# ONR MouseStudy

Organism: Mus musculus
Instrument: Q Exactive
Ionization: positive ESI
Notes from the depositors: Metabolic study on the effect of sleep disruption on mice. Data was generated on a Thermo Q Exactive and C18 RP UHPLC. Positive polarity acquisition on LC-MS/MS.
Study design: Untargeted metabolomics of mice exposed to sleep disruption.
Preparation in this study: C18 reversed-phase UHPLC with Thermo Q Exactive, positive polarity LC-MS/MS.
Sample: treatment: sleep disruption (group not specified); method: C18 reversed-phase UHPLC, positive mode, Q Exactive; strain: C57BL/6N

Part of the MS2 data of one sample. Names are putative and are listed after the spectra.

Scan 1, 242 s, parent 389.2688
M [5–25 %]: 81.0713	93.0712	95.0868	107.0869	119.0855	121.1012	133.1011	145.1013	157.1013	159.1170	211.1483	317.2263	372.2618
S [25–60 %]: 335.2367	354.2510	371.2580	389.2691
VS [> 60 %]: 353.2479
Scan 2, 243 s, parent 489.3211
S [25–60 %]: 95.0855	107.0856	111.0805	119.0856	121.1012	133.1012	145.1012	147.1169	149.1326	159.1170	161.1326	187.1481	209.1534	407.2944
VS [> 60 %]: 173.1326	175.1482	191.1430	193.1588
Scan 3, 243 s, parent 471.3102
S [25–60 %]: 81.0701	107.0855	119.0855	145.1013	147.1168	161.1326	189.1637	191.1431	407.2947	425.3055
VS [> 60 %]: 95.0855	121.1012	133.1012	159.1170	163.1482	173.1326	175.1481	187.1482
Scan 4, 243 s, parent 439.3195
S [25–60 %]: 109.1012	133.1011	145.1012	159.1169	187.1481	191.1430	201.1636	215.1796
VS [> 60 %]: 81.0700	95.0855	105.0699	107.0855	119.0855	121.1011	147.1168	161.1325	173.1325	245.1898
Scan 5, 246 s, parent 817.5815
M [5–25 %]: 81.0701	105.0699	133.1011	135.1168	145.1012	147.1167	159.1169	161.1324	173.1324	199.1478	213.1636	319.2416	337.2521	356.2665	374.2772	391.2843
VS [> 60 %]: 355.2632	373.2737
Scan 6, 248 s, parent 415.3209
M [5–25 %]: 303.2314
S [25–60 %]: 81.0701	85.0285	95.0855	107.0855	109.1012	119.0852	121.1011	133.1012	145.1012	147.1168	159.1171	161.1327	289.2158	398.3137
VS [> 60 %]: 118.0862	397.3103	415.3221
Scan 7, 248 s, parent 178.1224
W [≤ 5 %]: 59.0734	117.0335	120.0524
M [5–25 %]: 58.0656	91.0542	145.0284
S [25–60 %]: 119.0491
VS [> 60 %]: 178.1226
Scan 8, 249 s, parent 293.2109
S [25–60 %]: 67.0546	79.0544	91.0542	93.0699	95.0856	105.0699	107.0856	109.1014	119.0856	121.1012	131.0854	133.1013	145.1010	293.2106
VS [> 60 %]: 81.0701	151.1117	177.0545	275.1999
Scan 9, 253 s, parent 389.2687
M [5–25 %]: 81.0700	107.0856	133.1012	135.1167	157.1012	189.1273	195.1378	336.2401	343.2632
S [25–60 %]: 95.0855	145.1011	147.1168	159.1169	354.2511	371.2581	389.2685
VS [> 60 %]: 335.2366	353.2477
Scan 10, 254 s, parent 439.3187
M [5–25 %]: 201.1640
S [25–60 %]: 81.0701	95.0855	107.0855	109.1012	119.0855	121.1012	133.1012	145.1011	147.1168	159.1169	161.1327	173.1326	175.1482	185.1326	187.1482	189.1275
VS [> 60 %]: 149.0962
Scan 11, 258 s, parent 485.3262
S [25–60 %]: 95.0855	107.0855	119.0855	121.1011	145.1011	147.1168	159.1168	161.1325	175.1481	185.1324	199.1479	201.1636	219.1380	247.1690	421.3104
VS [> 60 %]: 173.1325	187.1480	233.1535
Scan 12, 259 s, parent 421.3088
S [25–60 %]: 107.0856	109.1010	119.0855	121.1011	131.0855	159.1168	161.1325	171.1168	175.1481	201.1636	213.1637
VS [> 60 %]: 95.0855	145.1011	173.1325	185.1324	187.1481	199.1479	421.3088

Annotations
1 (389.2688): Composition C24H37O4+; not identified further. Likely class: Steroids and steroid derivatives.
Fragment ions: 119.0855: C9H11+; 145.1013: C11H13+; 157.1013: C12H13+; 159.1170: C12H15+; 211.1483: C16H19+; 317.2263: C24H29+ (H8O4 lost); 335.2367: C24H31O+ (3 H2O lost); 353.2479: C24H33O2+ (2 H2O lost); 371.2580: C24H35O3+ (H2O lost); 389.2691: precursor
2 (489.3211): Composition C29H45O6+; not identified further.
Fragment ions: 95.0855: C7H11+; 107.0856: C8H11+; 111.0805: C7H11O+; 119.0856: C9H11+; 145.1012: C11H13+; 147.1169: C11H15+; 149.1326: C11H17+; 159.1170: C12H15+; 161.1326: C12H17+; 173.1326: C13H17+; 175.1482: C13H19+; 187.1481: C14H19+; 191.1430: C13H19O+; 193.1588: C13H21O+; 209.1534: C13H21O2+; 407.2944: C28H39O2+ (CH6O4 lost)
3 (471.3102): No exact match. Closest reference: Arjungenin, CC1(C)CCC2(C(=O)O)CCC3(C)C(=CCC4C5(C)CC(O)C(O)C(C)(CO)C5CCC43C)C2C1O ([M+H-H2O]+ 487.3418), shifted by -16.0313 (-CH4). That gives C29H43O5+. The scaffold is a hypothesis.
Fragment ions: 95.0855: C7H11+; 107.0855: C8H11+; 119.0855: C9H11+; 145.1013: C11H13+; 147.1168: C11H15+; 159.1170: C12H15+; 161.1326: C12H17+; 163.1482: C12H19+; 173.1326: C13H17+; 175.1481: C13H19+; 187.1482: C14H19+; 189.1637: C14H21+; 191.1431: C13H19O+; 425.3055: C28H41O3+ (CH2O2 lost)
4 (439.3195): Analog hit: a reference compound | CC(=CCCC(C)C1CCC2(C)C3=CCC4C(C)(C)C(=O)CCC4(C)C3CCC12C)C(=O)O | [M+H-H2O]+ | delta +1.9793 | +O -CH2. That gives C29H43O3+. Treat the relationship as a lead only.
Fragment ions: 81.0700: C6H9+; 95.0855: C7H11+; 105.0699: C8H9+; 107.0855: C8H11+; 109.1012: C8H13+; 119.0855: C9H11+; 145.1012: C11H13+; 147.1168: C11H15+; 159.1169: C12H15+; 161.1325: C12H17+; 173.1325: C13H17+; 187.1481: C14H19+; 191.1430: C13H19O+; 201.1636: C15H21+; 215.1796: C16H23+
5 (817.5815): Composition C48H81O10+; not identified further. Likely class: Steroids and steroid derivatives.
Fragment ions: 81.0701: C6H9+; 105.0699: C8H9+; 135.1168: C10H15+; 145.1012: C11H13+; 147.1167: C11H15+; 159.1169: C12H15+; 161.1324: C12H17+; 173.1324: C13H17+; 199.1478: C15H19+; 213.1636: C16H21+; 319.2416: C24H31+; 337.2521: C24H33O+; 355.2632: C24H35O2+; 373.2737: C24H37O3+; 391.2843: C24H39O4+
Possible structures for C24H40O5 [2M+H]+ (probability): 30% Muricholic acid, CC(CCC(=O)O)C1CCC2C3C(O)C(O)C4CC(O)CCC4(C)C3CCC12C; 70% not listed
6 (415.3209): Composition C27H43O3+; not identified further. Likely class: Steroids and steroid derivatives.
Fragment ions: 81.0701: C6H9+; 85.0285: C4H5O2+; 95.0855: C7H11+; 107.0855: C8H11+; 109.1012: C8H13+; 119.0852: C9H11+; 145.1012: C11H13+; 147.1168: C11H15+; 159.1171: C12H15+; 161.1327: C12H17+; 289.2158: C19H29O2+; 303.2314: C20H31O2+; 397.3103: C27H41O2+ (H2O lost); 415.3221: precursor
7 (178.1224): Composition C11H16NO+; not identified further.
Fragment ions: 58.0656: C3H8N+; 91.0542: C7H7+ (C4H9NO lost); 119.0491: C8H7O+ (C3H9N lost); 178.1226: precursor
Possible structures for C11H16NO [M]+ (probability): 34% (3-formylphenyl)methyl-trimethylazanium, C[N+](C)(C)Cc1cccc(C=O)c1; 27% (2-formylphenyl)methyl-trimethylazanium, C[N+](C)(C)Cc1ccccc1C=O; 16% trimethyl(phenacyl)azanium, C[N+](C)(C)CC(=O)c1ccccc1; 4% (4-formylphenyl)methyl-trimethylazanium, C[N+](C)(C)Cc1ccc(C=O)cc1; 19% not listed
8 (293.2109): Composition C18H29O3+; not identified further.
Fragment ions: 67.0546: C5H7+; 79.0544: C6H7+; 81.0701: C6H9+; 91.0542: C7H7+; 93.0699: C7H9+; 95.0856: C7H11+; 105.0699: C8H9+; 107.0856: C8H11+; 109.1014: C8H13+; 119.0856: C9H11+; 131.0854: C10H11+; 145.1010: C11H13+; 151.1117: C10H15O+; 275.1999: C18H27O2+ (H2O lost); 293.2106: precursor
9 (389.2687): Composition C24H37O4+; not identified further. Likely class: Steroids and steroid derivatives.
Fragment ions: 81.0700: C6H9+; 95.0855: C7H11+; 107.0856: C8H11+; 135.1167: C10H15+; 145.1011: C11H13+; 147.1168: C11H15+; 157.1012: C12H13+; 159.1169: C12H15+; 189.1273: C13H17O+; 195.1378: C12H19O2+; 335.2366: C24H31O+ (3 H2O lost); 343.2632: C23H35O2+ (CH2O2 lost); 353.2477: C24H33O2+ (2 H2O lost); 371.2581: C24H35O3+ (H2O lost); 389.2685: precursor
10 (439.3187): Best ion formula, uncertain: C29H43O3+.
Fragment ions: 81.0701: C6H9+; 95.0855: C7H11+; 107.0855: C8H11+; 109.1012: C8H13+; 119.0855: C9H11+; 145.1011: C11H13+; 147.1168: C11H15+; 149.0962: C10H13O+; 159.1169: C12H15+; 161.1327: C12H17+; 173.1326: C13H17+; 175.1482: C13H19+; 185.1326: C14H17+; 187.1482: C14H19+; 189.1275: C13H17O+; 201.1640: C15H21+
11 (485.3262): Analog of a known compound (C=C(C)C1CCC2(C(=O)O)CCC3(C)C(CCC4C5(C)CCC(=O)C(C)(C)C5C(O)CC43C)C12); mass difference +13.9793, +O -H2. Likely C30H44O5, observed as [M+H]+. Suggests CH2 oxidized to a carbonyl. The link is tentative.
Fragment ions: 95.0855: C7H11+; 107.0855: C8H11+; 119.0855: C9H11+; 145.1011: C11H13+; 147.1168: C11H15+; 159.1168: C12H15+; 161.1325: C12H17+; 173.1325: C13H17+; 175.1481: C13H19+; 185.1324: C14H17+; 187.1480: C14H19+; 199.1479: C15H19+; 201.1636: C15H21+; 219.1380: C14H19O2+; 233.1535: C15H21O2+; 421.3104: C29H41O2+ (CH2O2 + H2O lost)
12 (421.3088): Composition C29H41O2+; not identified further.
Fragment ions: 95.0855: C7H11+; 107.0856: C8H11+; 109.1010: C8H13+; 119.0855: C9H11+; 131.0855: C10H11+; 145.1011: C11H13+; 159.1168: C12H15+; 161.1325: C12H17+; 171.1168: C13H15+; 173.1325: C13H17+; 175.1481: C13H19+; 185.1324: C14H17+; 187.1481: C14H19+; 199.1479: C15H19+; 201.1636: C15H21+; 213.1637: C16H21+; 421.3088: precursor
